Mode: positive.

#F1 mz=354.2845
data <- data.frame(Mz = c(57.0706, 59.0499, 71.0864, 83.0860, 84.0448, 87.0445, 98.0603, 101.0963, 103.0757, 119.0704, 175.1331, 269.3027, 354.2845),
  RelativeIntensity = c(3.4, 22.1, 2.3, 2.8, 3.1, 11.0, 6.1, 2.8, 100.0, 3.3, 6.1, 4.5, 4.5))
C17H40NO6+; most likely C17H36O6 as [M+NH4]+. No structure assigned. Likely class: Organooxygen compounds. Elutes at 7.9 min.
Peak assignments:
- m/z 59.0499 C3H7O+
- m/z 87.0445 C4H7O2+
- m/z 103.0757 C5H11O2+
- m/z 175.1331 C9H19O3+
- m/z 354.2845 precursor
Candidates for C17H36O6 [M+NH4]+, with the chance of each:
- CCCCOCCOCCOCOCCOCCOCCCC, p=0.42
- not listed, p=0.58

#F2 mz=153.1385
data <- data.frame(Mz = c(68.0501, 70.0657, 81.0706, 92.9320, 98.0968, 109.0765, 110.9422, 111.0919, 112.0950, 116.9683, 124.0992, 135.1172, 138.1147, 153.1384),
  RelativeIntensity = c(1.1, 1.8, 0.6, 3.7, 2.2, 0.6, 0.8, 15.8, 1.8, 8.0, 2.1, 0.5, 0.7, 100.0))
The ion is C9H17N2+. Elutes at 8.1 min.
Peak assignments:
- m/z 68.0501 C4H6N+
- m/z 70.0657 C4H8N+
- m/z 81.0706 C6H9+
- m/z 98.0968 C6H12N+
- m/z 111.0919 C6H11N2+
- m/z 153.1384 precursor

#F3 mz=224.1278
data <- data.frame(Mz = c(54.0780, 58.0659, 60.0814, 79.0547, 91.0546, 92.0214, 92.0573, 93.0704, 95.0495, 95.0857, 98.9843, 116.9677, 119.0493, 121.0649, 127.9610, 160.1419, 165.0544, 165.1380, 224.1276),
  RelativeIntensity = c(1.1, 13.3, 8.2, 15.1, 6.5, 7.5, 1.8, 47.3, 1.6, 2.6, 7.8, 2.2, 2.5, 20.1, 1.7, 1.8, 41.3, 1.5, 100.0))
The ion is C12H18NO3+. Elutes at 7.9 min.
Peak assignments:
- m/z 58.0659 C3H8N+
- m/z 60.0814 C3H10N+
- m/z 79.0547 C6H7+
- m/z 91.0546 C7H7+
- m/z 93.0704 C7H9+
- m/z 95.0857 C7H11+
- m/z 119.0493 C8H7O+
- m/z 121.0649 C8H9O+
- m/z 165.0544 C9H9O3+
- m/z 224.1276 precursor
Candidates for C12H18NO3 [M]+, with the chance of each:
- tyrosine betaine, C[N+](C)(C)C(Cc1ccc(O)cc1)C(=O)O, p=0.10
- C[N+](C)(C)CC(OC(=O)O)c1ccccc1 (in silico), p=0.05
- not listed, p=0.85

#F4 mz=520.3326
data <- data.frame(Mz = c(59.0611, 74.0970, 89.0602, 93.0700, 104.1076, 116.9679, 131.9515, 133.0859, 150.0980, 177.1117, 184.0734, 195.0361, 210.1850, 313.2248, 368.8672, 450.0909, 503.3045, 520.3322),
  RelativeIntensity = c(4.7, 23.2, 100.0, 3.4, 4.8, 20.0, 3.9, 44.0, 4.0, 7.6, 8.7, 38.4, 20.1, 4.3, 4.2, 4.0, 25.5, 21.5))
The ion is C22H50NO12+. Likely class: Organooxygen compounds. Elutes at 8.1 min.
Peak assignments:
- m/z 89.0602 C4H9O2+
- m/z 133.0859 C6H13O3+
- m/z 177.1117 C8H17O4+
- m/z 210.1850 C13H24NO+
- m/z 520.3322 precursor

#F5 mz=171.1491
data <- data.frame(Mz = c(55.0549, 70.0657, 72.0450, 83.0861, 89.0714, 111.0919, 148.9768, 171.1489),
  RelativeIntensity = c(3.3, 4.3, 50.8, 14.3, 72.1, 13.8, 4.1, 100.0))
C9H19N2O+; most likely C9H18N2O as [M+H]+. No structure assigned. Elutes at 8.0 min.
Peak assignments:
- m/z 55.0549 C4H7+
- m/z 70.0657 C4H8N+
- m/z 72.0450 C3H6NO+
- m/z 83.0861 C6H11+
- m/z 89.0714 C3H9N2O+
- m/z 111.0919 C6H11N2+
- m/z 171.1489 precursor
Candidates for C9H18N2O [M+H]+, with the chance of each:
- 3-Cyclohexyl-1,1-dimethylurea, CN(C)C(=O)NC1CCCCC1, p=0.28
- not listed, p=0.72

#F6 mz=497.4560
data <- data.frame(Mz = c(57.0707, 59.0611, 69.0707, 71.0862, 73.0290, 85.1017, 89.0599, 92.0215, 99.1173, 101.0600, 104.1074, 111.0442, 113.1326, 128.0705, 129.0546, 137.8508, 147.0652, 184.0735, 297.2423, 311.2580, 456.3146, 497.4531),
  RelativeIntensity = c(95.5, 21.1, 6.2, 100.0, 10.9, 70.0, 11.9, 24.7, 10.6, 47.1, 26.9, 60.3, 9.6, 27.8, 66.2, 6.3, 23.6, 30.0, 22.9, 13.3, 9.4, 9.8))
The ion is C31H61O4+. Likely class: Fatty Acyls. Elutes at 8.3 min.
Peak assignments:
- m/z 57.0707 C4H9+
- m/z 69.0707 C5H9+
- m/z 71.0862 C5H11+
- m/z 73.0290 C3H5O2+
- m/z 85.1017 C6H13+
- m/z 99.1173 C7H15+
- m/z 101.0600 C5H9O2+
- m/z 111.0442 C6H7O2+
- m/z 113.1326 C8H17+
- m/z 129.0546 C6H9O3+
- m/z 147.0652 C6H11O4+
- m/z 297.2423 C18H33O3+
- m/z 311.2580 C19H35O3+
- m/z 497.4531 precursor

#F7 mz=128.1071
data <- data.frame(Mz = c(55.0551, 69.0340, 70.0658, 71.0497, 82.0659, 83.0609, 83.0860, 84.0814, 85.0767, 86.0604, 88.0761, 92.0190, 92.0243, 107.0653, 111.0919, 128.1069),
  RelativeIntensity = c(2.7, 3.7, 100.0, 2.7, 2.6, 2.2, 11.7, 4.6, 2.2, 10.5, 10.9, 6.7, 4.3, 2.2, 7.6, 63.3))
The ion is C7H14NO+. Elutes at 8.1 min.
Peak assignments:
- m/z 70.0658 C4H8N+
- m/z 83.0860 C6H11+
- m/z 84.0814 C5H10N+
- m/z 86.0604 C4H8NO+
- m/z 88.0761 C4H10NO+
- m/z 128.1069 precursor

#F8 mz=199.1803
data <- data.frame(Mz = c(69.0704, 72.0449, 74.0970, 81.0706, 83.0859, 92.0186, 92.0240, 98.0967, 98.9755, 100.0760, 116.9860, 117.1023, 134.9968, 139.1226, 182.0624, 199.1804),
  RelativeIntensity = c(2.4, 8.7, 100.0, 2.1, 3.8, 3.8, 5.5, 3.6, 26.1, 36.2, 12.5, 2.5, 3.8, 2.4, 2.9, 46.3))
C11H23N2O+; most likely C11H22N2O as [M+H]+. No structure assigned. Elutes at 7.8 min.
Peak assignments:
- m/z 72.0449 C3H6NO+
- m/z 74.0970 C4H12N+
- m/z 100.0760 C5H10NO+
- m/z 199.1804 precursor
Candidates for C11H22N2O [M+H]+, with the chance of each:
- 3-cyclohexyl-1,1-diethylurea, CCN(CC)C(=O)NC1CCCCC1, p=0.13
- not listed, p=0.87

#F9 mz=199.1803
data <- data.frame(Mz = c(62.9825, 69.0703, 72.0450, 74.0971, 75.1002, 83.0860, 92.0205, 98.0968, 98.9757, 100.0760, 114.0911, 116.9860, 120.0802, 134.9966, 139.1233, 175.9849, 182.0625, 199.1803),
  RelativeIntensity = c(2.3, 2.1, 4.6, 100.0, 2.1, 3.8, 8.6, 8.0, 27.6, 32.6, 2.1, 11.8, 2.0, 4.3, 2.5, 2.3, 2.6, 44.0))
C11H23N2O+; most likely C11H22N2O as [M+H]+. No structure assigned. Elutes at 8.2 min.
Peak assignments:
- m/z 72.0450 C3H6NO+
- m/z 74.0971 C4H12N+
- m/z 98.0968 C6H12N+
- m/z 100.0760 C5H10NO+
- m/z 199.1803 precursor
Candidates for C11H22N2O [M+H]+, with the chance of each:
- 3-cyclohexyl-1,1-diethylurea, CCN(CC)C(=O)NC1CCCCC1, p=0.13
- not listed, p=0.87

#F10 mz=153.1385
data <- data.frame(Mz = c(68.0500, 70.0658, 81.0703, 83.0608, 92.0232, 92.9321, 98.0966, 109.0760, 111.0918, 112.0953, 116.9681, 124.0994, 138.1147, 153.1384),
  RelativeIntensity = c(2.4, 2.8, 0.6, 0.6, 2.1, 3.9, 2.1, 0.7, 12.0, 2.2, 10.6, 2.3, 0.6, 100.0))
The ion is C9H17N2+. Elutes at 8.3 min.
Peak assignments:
- m/z 68.0500 C4H6N+
- m/z 70.0658 C4H8N+
- m/z 81.0703 C6H9+
- m/z 83.0608 C4H7N2+
- m/z 98.0966 C6H12N+
- m/z 109.0760 C6H9N2+
- m/z 111.0918 C6H11N2+
- m/z 153.1384 precursor

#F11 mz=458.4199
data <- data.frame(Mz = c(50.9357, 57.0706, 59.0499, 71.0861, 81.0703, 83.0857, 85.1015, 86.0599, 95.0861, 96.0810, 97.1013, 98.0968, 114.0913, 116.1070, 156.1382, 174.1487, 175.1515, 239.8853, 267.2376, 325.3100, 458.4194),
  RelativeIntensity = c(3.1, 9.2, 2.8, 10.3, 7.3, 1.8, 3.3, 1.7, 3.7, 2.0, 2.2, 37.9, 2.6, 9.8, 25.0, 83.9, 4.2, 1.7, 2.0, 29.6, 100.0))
The ion is C27H56NO4+. Likely class: Fatty Acyls. Elutes at 8.0 min.
Peak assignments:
- m/z 57.0706 C4H9+
- m/z 71.0861 C5H11+
- m/z 81.0703 C6H9+
- m/z 95.0861 C7H11+
- m/z 98.0968 C6H12N+
- m/z 116.1070 C6H14NO+
- m/z 156.1382 C9H18NO+
- m/z 174.1487 C9H20NO2+
- m/z 325.3100 C21H41O2+
- m/z 458.4194 precursor

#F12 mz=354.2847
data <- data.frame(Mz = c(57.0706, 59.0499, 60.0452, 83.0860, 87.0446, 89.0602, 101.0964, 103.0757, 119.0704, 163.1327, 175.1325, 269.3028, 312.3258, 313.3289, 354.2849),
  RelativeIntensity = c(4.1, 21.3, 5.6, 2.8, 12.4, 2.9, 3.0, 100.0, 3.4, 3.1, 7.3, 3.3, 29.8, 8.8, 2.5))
C17H40NO6+; most likely C17H36O6 as [M+NH4]+. No structure assigned. Likely class: Organooxygen compounds. Elutes at 8.1 min.
Peak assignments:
- m/z 57.0706 C4H9+
- m/z 59.0499 C3H7O+
- m/z 87.0446 C4H7O2+
- m/z 103.0757 C5H11O2+
- m/z 175.1325 C9H19O3+
- m/z 354.2849 precursor
Candidates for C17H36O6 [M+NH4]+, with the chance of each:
- CCCCOCCOCCOCOCCOCCOCCCC, p=0.41
- not listed, p=0.59

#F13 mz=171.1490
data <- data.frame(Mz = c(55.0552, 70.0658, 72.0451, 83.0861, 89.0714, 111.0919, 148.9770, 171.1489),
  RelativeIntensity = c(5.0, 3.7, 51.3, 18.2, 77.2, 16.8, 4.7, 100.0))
C9H19N2O+; most likely C9H18N2O as [M+H]+. No structure assigned. Elutes at 8.3 min.
Peak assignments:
- m/z 55.0552 C4H7+
- m/z 70.0658 C4H8N+
- m/z 72.0451 C3H6NO+
- m/z 83.0861 C6H11+
- m/z 89.0714 C3H9N2O+
- m/z 111.0919 C6H11N2+
- m/z 171.1489 precursor
Candidates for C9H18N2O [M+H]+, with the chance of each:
- 3-Cyclohexyl-1,1-dimethylurea, CN(C)C(=O)NC1CCCCC1, p=0.28
- not listed, p=0.72

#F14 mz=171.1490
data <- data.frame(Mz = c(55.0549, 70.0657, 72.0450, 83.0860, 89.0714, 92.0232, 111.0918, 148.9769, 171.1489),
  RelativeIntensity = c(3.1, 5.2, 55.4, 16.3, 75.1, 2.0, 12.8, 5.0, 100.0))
C9H19N2O+; most likely C9H18N2O as [M+H]+. No structure assigned. Elutes at 8.1 min.
Peak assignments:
- m/z 55.0549 C4H7+
- m/z 70.0657 C4H8N+
- m/z 72.0450 C3H6NO+
- m/z 83.0860 C6H11+
- m/z 89.0714 C3H9N2O+
- m/z 111.0918 C6H11N2+
- m/z 171.1489 precursor
Candidates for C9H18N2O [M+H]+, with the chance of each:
- 3-Cyclohexyl-1,1-dimethylurea, CN(C)C(=O)NC1CCCCC1, p=0.28
- not listed, p=0.72

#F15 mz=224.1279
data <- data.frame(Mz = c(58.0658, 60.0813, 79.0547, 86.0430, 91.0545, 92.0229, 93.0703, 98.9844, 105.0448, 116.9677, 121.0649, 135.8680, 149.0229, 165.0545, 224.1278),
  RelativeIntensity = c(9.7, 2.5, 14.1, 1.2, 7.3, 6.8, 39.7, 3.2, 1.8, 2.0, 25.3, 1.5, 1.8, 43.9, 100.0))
The ion is C12H18NO3+. Elutes at 8.4 min.
Peak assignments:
- m/z 58.0658 C3H8N+
- m/z 60.0813 C3H10N+
- m/z 79.0547 C6H7+
- m/z 91.0545 C7H7+
- m/z 93.0703 C7H9+
- m/z 121.0649 C8H9O+
- m/z 165.0545 C9H9O3+
- m/z 224.1278 precursor
Candidates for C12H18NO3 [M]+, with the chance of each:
- tyrosine betaine, C[N+](C)(C)C(Cc1ccc(O)cc1)C(=O)O, p=0.10
- C[N+](C)(C)CC(OC(=O)O)c1ccccc1 (in silico), p=0.05
- not listed, p=0.85

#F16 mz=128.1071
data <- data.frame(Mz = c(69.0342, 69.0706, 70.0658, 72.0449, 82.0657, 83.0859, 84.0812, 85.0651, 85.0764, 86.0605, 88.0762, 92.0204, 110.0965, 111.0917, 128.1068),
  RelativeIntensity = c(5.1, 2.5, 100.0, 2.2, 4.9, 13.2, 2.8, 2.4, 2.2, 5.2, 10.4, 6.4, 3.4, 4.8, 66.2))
The ion is C7H14NO+. Elutes at 8.3 min.
Peak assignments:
- m/z 69.0342 C4H5O+
- m/z 70.0658 C4H8N+
- m/z 82.0657 C5H8N+
- m/z 83.0859 C6H11+
- m/z 86.0605 C4H8NO+
- m/z 88.0762 C4H10NO+
- m/z 128.1068 precursor

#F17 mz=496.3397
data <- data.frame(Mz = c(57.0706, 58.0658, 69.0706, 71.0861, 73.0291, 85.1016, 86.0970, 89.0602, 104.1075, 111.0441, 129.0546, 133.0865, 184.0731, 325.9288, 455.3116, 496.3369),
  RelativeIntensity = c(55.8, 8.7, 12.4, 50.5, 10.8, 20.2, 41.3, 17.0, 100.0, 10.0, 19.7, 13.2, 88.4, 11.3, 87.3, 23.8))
Level 3: LPC 16:0 | C24H50NO7P | [M+H]+. Elutes at 8.1 min.
Peak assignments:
- m/z 57.0706 C4H9+
- m/z 58.0658 C3H8N+
- m/z 69.0706 C5H9+
- m/z 71.0861 C5H11+
- m/z 73.0291 C3H5O2+
- m/z 85.1016 C6H13+
- m/z 86.0970 C5H12N+
- m/z 104.1075 C5H14NO+
- m/z 111.0441 C6H7O2+
- m/z 129.0546 C6H9O3+
- m/z 184.0731 C5H15NO4P+
- m/z 496.3369 precursor

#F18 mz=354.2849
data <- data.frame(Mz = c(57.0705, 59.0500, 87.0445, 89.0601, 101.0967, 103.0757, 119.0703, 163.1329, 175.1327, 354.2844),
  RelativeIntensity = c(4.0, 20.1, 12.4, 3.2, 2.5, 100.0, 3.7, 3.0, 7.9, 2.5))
C17H40NO6+; most likely C17H36O6 as [M+NH4]+. No structure assigned. Likely class: Organooxygen compounds. Elutes at 8.2 min.
Peak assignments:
- m/z 57.0705 C4H9+
- m/z 59.0500 C3H7O+
- m/z 87.0445 C4H7O2+
- m/z 103.0757 C5H11O2+
- m/z 175.1327 C9H19O3+
- m/z 354.2844 precursor
Candidates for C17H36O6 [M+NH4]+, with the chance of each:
- CCCCOCCOCCOCOCCOCCOCCCC, p=0.42
- not listed, p=0.58

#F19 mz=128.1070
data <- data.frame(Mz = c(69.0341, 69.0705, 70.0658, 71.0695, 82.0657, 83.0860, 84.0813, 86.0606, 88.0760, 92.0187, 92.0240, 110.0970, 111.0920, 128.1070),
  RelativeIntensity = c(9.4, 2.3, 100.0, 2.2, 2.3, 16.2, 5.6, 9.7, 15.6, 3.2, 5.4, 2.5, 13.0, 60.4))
The ion is C7H14NO+. Elutes at 7.9 min.
Peak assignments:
- m/z 69.0341 C4H5O+
- m/z 70.0658 C4H8N+
- m/z 83.0860 C6H11+
- m/z 84.0813 C5H10N+
- m/z 86.0606 C4H8NO+
- m/z 88.0760 C4H10NO+
- m/z 128.1070 precursor

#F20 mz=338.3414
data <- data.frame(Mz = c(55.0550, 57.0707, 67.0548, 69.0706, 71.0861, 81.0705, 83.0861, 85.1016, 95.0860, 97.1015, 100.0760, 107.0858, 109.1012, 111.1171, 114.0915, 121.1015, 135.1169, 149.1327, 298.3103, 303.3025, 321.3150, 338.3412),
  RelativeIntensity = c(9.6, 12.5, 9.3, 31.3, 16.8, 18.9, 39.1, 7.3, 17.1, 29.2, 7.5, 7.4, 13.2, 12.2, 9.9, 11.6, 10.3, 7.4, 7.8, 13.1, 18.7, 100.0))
FA 22:1 amide, C22H43NO, [M+H]+ (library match). Class: fatty acid amide. Elutes at 8.0 min.
Peak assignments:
- m/z 55.0550 C4H7+
- m/z 57.0707 C4H9+
- m/z 67.0548 C5H7+
- m/z 69.0706 C5H9+
- m/z 71.0861 C5H11+
- m/z 81.0705 C6H9+
- m/z 83.0861 C6H11+
- m/z 85.1016 C6H13+
- m/z 95.0860 C7H11+
- m/z 97.1015 C7H13+
- m/z 100.0760 C5H10NO+
- m/z 107.0858 C8H11+
- m/z 109.1012 C8H13+
- m/z 111.1171 C8H15+
- m/z 114.0915 C6H12NO+
- m/z 121.1015 C9H13+
- m/z 135.1169 C10H15+
- m/z 149.1327 C11H17+
- m/z 321.3150 C22H41O+
- m/z 338.3412 precursor

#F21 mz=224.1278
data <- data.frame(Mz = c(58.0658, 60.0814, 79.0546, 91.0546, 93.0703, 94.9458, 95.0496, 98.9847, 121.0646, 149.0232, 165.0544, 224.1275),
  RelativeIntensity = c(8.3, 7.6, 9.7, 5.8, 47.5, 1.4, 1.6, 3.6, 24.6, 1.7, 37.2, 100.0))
The ion is C12H18NO3+. Elutes at 8.0 min.
Peak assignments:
- m/z 58.0658 C3H8N+
- m/z 60.0814 C3H10N+
- m/z 79.0546 C6H7+
- m/z 91.0546 C7H7+
- m/z 93.0703 C7H9+
- m/z 121.0646 C8H9O+
- m/z 165.0544 C9H9O3+
- m/z 224.1275 precursor
Candidates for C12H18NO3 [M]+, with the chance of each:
- tyrosine betaine, C[N+](C)(C)C(Cc1ccc(O)cc1)C(=O)O, p=0.10
- C[N+](C)(C)CC(OC(=O)O)c1ccccc1 (in silico), p=0.05
- not listed, p=0.85

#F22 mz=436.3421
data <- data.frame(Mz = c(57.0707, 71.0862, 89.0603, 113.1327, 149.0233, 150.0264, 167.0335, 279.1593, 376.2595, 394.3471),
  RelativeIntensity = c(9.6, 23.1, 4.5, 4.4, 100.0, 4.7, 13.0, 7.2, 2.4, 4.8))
C26H46NO4+; most likely C26H42O4 as [M+NH4]+. No structure assigned. Likely class: Benzene and substituted derivatives. Elutes at 8.3 min.
Peak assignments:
- m/z 57.0707 C4H9+
- m/z 71.0862 C5H11+
- m/z 113.1327 C8H17+
- m/z 149.0233 C8H5O3+
- m/z 167.0335 C8H7O4+
- m/z 279.1593 C16H23O4+
Candidates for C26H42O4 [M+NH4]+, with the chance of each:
- Dinonyl phthalate, CCCCCCCCCOC(=O)c1ccccc1C(=O)OCCCCCCCCC, p=0.11
- Octyl decyl phthalate, CCCCCCCCCCOC(=O)c1ccccc1C(=O)OCCCCCCCC, p=0.05
- 1-O-heptyl 2-O-undecyl benzene-1,2-dicarboxylate, CCCCCCCCCCCOC(=O)c1ccccc1C(=O)OCCCCCCC, p=0.04
- bis(2-ethylheptyl) benzene-1,2-dicarboxylate, CCCCCC(CC)COC(=O)c1ccccc1C(=O)OCC(CC)CCCCC, p=0.03
- not listed, p=0.77

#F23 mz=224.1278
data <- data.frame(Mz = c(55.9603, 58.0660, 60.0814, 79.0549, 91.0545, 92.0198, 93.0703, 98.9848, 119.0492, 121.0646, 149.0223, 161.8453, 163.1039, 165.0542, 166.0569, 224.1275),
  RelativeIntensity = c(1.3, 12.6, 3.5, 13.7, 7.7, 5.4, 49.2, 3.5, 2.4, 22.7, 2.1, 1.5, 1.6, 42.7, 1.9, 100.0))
The ion is C12H18NO3+. Elutes at 8.2 min.
Peak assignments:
- m/z 58.0660 C3H8N+
- m/z 60.0814 C3H10N+
- m/z 79.0549 C6H7+
- m/z 91.0545 C7H7+
- m/z 93.0703 C7H9+
- m/z 119.0492 C8H7O+
- m/z 121.0646 C8H9O+
- m/z 165.0542 C9H9O3+
- m/z 224.1275 precursor
Candidates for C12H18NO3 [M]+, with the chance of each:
- tyrosine betaine, C[N+](C)(C)C(Cc1ccc(O)cc1)C(=O)O, p=0.10
- C[N+](C)(C)CC(OC(=O)O)c1ccccc1 (in silico), p=0.05
- not listed, p=0.85

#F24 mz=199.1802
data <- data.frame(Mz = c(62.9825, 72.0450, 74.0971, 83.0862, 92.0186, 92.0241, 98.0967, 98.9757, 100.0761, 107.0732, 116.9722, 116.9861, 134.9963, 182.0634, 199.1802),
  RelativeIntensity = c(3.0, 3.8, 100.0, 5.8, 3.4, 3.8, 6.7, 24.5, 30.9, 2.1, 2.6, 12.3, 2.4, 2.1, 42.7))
C11H23N2O+; most likely C11H22N2O as [M+H]+. No structure assigned. Elutes at 8.0 min.
Peak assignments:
- m/z 74.0971 C4H12N+
- m/z 83.0862 C6H11+
- m/z 98.0967 C6H12N+
- m/z 100.0761 C5H10NO+
- m/z 199.1802 precursor
Candidates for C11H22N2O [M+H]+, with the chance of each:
- 3-cyclohexyl-1,1-diethylurea, CCN(CC)C(=O)NC1CCCCC1, p=0.13
- not listed, p=0.87

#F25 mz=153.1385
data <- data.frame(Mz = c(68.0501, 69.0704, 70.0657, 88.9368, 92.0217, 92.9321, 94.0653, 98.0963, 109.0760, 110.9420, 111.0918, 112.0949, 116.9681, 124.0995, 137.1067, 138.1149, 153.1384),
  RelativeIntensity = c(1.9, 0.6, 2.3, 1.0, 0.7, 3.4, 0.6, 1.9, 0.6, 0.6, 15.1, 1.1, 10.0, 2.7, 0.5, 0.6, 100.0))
The ion is C9H17N2+. Elutes at 7.9 min.
Peak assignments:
- m/z 68.0501 C4H6N+
- m/z 70.0657 C4H8N+
- m/z 98.0963 C6H12N+
- m/z 111.0918 C6H11N2+
- m/z 153.1384 precursor

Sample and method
Source: Homo sapiens
MS platform: Q-Exactive MS
Study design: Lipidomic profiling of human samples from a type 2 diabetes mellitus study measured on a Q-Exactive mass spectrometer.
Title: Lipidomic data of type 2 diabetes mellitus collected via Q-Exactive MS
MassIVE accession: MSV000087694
